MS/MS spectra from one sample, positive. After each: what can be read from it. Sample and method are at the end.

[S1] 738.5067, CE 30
86.096 (3), 184.073 (100, C5H15NO4P+)
ID: Likely formula C41H72NO8P ([M+H]+, ion C41H73NO8P+). Likely class: Glycerophospholipids. (p = 0.99). Elutes at 6.4 min.

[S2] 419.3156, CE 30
57.070 (20, C4H9+), 59.060 (97), 71.085 (100, C5H11+), 82.989 (20), 83.011 (24), 85.101 (52, C6H13+), 116.957 (21), 123.042 (41), 149.023 (94, C8H5O3+)
ID: Likely formula C26H42O4 ([M+H]+, ion C26H43O4+). Likely class: Benzene and substituted derivatives. (p = 0.94). Elutes at 6.3 min.
Chance of each structure for C26H42O4 [M+H]+: Maxacalcitol, C=C1C(=CC=C2CCCC3(C)C2CCC3C(C)OCCC(C)(C)O)CC(O)CC1O 0.30; Diisononyl phthalate, CC(C)CCCCCCOC(=O)c1ccccc1C(=O)OCCCCCCC(C)C 0.18; Bis(3,5,5-trimethylhexyl) phthalate, CC(CCOC(=O)c1ccccc1C(=O)OCCC(C)CC(C)(C)C)CC(C)(C)C 0.07; Octyl decyl phthalate, CCCCCCCCCCOC(=O)c1ccccc1C(=O)OCCCCCCCC 0.03; CC(C)CCCCCCCOC(=O)c1ccccc1C(=O)OCCCCCC(C)C 0.03; something else 0.39

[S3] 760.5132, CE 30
89.059 (3), 184.073 (100, C5H15NO4P+), 260.231 (3), 293.211 (7, C18H29O3+), 619.498 (9)
ID: Ion formula C40H75NO10P+; adduct and structure open. (p = 0.97). Elutes at 6.1 min.

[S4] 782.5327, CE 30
86.096 (3), 184.073 (100, C5H15NO4P+)
ID: Best ion formula, uncertain: C43H77NO9P+. Elutes at 6.0 min.

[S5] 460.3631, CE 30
57.033 (4, C3H5O+), 57.070 (5, C4H9+), 59.060 (5), 71.085 (6, C5H11+), 81.070 (3), 83.085 (3), 85.101 (3), 88.112 (8), 95.085 (6, C7H11+), 97.101 (4), 99.044 (2), 102.128 (4), 109.101 (5, C8H13+), 111.117 (3), 117.055 (4), 119.085 (9, C9H11+), 123.117 (3), 135.080 (3), 159.065 (100, C7H11O4+), 267.268 (4, C18H35O+), 383.316 (64, C23H43O4+), 384.320 (3)
ID: Ion formula C25H50NO6+; adduct and structure open. Likely class: Glycerolipids. (p = 0.99). Elutes at 6.4 min.

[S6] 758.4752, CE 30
91.054 (15, C7H7+), 93.070 (16, C7H9+), 95.085 (15, C7H11+), 105.070 (19, C8H9+), 109.101 (12, C8H13+), 119.085 (21, C9H11+), 121.102 (14, C9H13+), 123.117 (13, C9H15+), 131.086 (17, C10H11+), 161.132 (14, C12H17+), 173.132 (16, C13H17+), 184.073 (100, C5H15NO4P+), 211.043 (11), 235.135 (11, C17H17N+•), 333.244 (26, C24H31N+•), 617.451 (71)
ID: Ion formula C43H69NO8P+; adduct and structure open. (p = 1.00). Elutes at 6.4 min.

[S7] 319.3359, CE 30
81.070 (85, C6H9+), 83.086 (28, C6H11+), 95.085 (100, C7H11+), 97.066 (23), 97.101 (28, C7H13+), 109.101 (71, C8H13+), 111.117 (26, C8H15+), 113.858 (21), 123.117 (34, C9H15+), 140.816 (21), 319.336 (54, C23H43+ precursor)
ID: Ion formula C23H43+; adduct and structure open. (p = 0.99). Elutes at 6.3 min.

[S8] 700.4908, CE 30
184.042 (3), 184.052 (3), 184.073 (100, C5H15NO4P+), 339.270 (2), 414.302 (3), 559.461 (2), 700.497 (3, C38H71NO8P+ precursor)
ID: [M+H]+ of PC 30:3, C38H70NO8P (rule-based lipid annotation). Only the total of carbons and double bonds is known. Elutes at 6.4 min.

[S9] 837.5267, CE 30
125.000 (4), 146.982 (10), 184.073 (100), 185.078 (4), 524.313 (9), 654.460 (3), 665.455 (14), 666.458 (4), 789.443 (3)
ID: No confident match or formula. Elutes at 6.5 min.

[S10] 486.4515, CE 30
59.061 (2), 88.076 (43, C4H10NO+), 88.112 (5, C5H14N+), 106.086 (10, C4H12NO2+), 205.145 (2), 283.263 (21, C18H35O2+), 344.316 (100, C20H42NO3+), 345.320 (3), 375.209 (6), 431.266 (2), 444.496 (2)
ID: Best ion formula, uncertain: C29H60NO4+. (p = 0.51). Elutes at 6.5 min.

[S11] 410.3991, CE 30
55.054 (8, C4H7+), 60.089 (5), 62.060 (81, C2H8NO+), 67.982 (6), 83.085 (13, C6H11+), 168.133 (6), 311.294 (100, C20H39O2+), 328.321 (75, C20H42NO2+), 410.400 (46, C26H52NO2+ precursor)
ID: NAE 24:1, C26H51NO2, [M+H]+; N-acylethanolamine by its class-specific fragments. Elutes at 6.0 min.

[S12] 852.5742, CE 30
124.999 (2), 184.073 (100, C5H15NO4P+)
ID: Ion formula C47H83NO10P+; adduct and structure open. (p = 0.98). Elutes at 6.4 min.

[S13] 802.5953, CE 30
86.096 (3), 184.073 (100, C5H15NO4P+), 185.077 (3)
ID: Lipid PC 36:2;O (C44H84NO9P, [M+H]+); chains and positions are not fixed. (p = 0.93). Elutes at 6.4 min.

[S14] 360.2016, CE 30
72.081 (31, C4H10N+), 73.963 (23), 88.112 (100, C5H14N+), 97.065 (37, C6H9O+), 117.958 (25)
ID: Ion formula C17H30NO7+; adduct and structure open. Another ion of the same compound would help confirm this. (p = 0.94). Elutes at 6.3 min.

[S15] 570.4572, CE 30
89.060 (96, C4H9O2+), 133.086 (100, C6H13O3+), 177.113 (28, C8H17O4+), 257.229 (23), 290.760 (23), 371.228 (37)
ID: Likely formula C29H60O9 ([M+NH4]+, ion C29H64NO9+). Likely class: Organooxygen compounds. (p = 0.94). Elutes at 6.4 min.
Chance of each structure for C29H60O9 [M+NH4]+: CCCCCCCCCCCC(C)OCCOCCOCCOCCOCCOCCOCCOCCO 0.26; CCCCCCCCCCCCCOCCOCCOCCOCCOCCOCCOCCOCCO 0.14; CCCCCCCCCCC(CC)OCCOCCOCCOCCOCCOCCOCCOCCO (in silico) 0.04; CCCCCCC(CCCCCC)OCCOCCOCCOCCOCCOCCOCCOCCO (in silico) 0.03; something else 0.53

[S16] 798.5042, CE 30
86.096 (11, C5H12N+), 146.982 (25, C2H5NaO4P+), 184.073 (100), 185.077 (2), 593.453 (4), 615.438 (38), 616.445 (4, C35H64NNaO4P+), 739.430 (9, C41H65NaO8P+)
ID: Ion formula C44H74NNaO8P+; adduct and structure open. (p = 0.97). Elutes at 6.5 min.

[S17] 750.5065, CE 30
86.096 (3), 184.073 (100, C5H15NO4P+)
ID: Likely formula C42H72NO8P ([M+H]+, ion C42H73NO8P+). (p = 0.94). Elutes at 6.2 min.

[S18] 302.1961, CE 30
97.065 (100, C6H9O+), 99.044 (96, C5H7O2+), 123.080 (75, C8H11O+), 267.275 (70)
ID: Ion formula C15H28NO5+; adduct and structure open. (p = 0.98). Elutes at 6.4 min.

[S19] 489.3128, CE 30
59.060 (10), 175.059 (4), 305.920 (5), 321.125 (38, C17H22O4P+), 377.187 (100, C21H30O4P+), 378.186 (6), 433.250 (25, C25H38O4P+)
ID: Likely formula C29H45O4P ([M+H]+, ion C29H46O4P+). (p = 0.91). Elutes at 6.0 min.
Chance of each structure for C29H45O4P [M+H]+: bis(2,4-ditert-butylphenyl) methyl phosphate, COP(=O)(Oc1ccc(C(C)(C)C)cc1C(C)(C)C)Oc1ccc(C(C)(C)C)cc1C(C)(C)C 0.37; something else 0.63

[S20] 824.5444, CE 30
146.982 (7), 184.073 (100, C5H15NO4P+), 185.077 (3), 640.443 (5), 641.441 (11, C39H61O7+), 765.440 (2)
ID: Ion formula C45H79NO10P+; adduct and structure open. (p = 1.00). Elutes at 6.1 min.

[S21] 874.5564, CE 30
146.981 (25, C2H5NaO4P+), 184.073 (63), 480.328 (4, C25H47NNaO6+), 506.052 (4), 645.449 (100), 646.457 (8), 673.484 (24), 691.488 (48), 769.444 (61), 770.448 (6), 815.477 (7), 828.518 (32)
ID: Ion formula C47H82NNaO10P+; adduct and structure open. Another ion of the same compound would help confirm this. (p = 0.97). Elutes at 6.3 min.

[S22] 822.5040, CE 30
86.096 (8, C5H12N+), 146.982 (11, C2H5NaO4P+), 184.073 (100), 185.076 (2), 639.436 (23), 640.441 (3), 763.431 (5, C43H65NaO8P+)
ID: Ion formula C46H74NNaO8P+; adduct and structure open. (p = 0.98). Elutes at 6.2 min.

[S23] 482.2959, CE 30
88.112 (48, C5H14N+), 89.060 (81, C4H9O2+), 101.060 (42, C5H9O2+), 110.127 (35), 123.853 (46), 133.086 (100, C6H13O3+), 283.172 (40), 313.915 (40)
ID: Ion formula C22H44NO10+; adduct and structure open. (p = 0.97). Elutes at 6.4 min.

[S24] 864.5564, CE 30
184.073 (98, C5H15NO4P+), 266.248 (13), 278.249 (18), 278.309 (6), 280.264 (100, C18H34NO+), 482.680 (5), 496.977 (7), 681.496 (8)
ID: Level 4: C51H79NO8P+. Elutes at 6.2 min.

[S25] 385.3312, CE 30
57.070 (17, C4H9+), 71.086 (15, C5H11+), 95.086 (7, C7H11+), 97.065 (10, C6H9O+), 109.065 (9, C7H9O+), 115.075 (29, C6H11O2+), 143.070 (100, C7H11O3+)
ID: Likely formula C23H44O4 ([M+H]+, ion C23H45O4+). (p = 0.96). Elutes at 6.5 min.
Chance of each structure for C23H44O4 [M+H]+: bis(2-ethylhexyl) heptanedioate, CCCCC(CC)COC(=O)CCCCCC(=O)OCC(CC)CCCC 0.13; bis(2-ethylhexyl) 3-methylhexanedioate, CCCCC(CC)COC(=O)CCC(C)CC(=O)OCC(CC)CCCC 0.03; something else 0.84

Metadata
Organism or sample type: Caenorhabditis elegans
Mass spectrometer: Thermo Orbitrap ID-X Tribrid
Method: positive mode lipidomics, C18
Medium: NGM plates with OP50, 51 mM NaCl
Time: day 1 adult
Genotype: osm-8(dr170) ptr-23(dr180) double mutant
Material: whole worms (day 1 adults)
This injection: sample source: C.Elegans tissue
Study: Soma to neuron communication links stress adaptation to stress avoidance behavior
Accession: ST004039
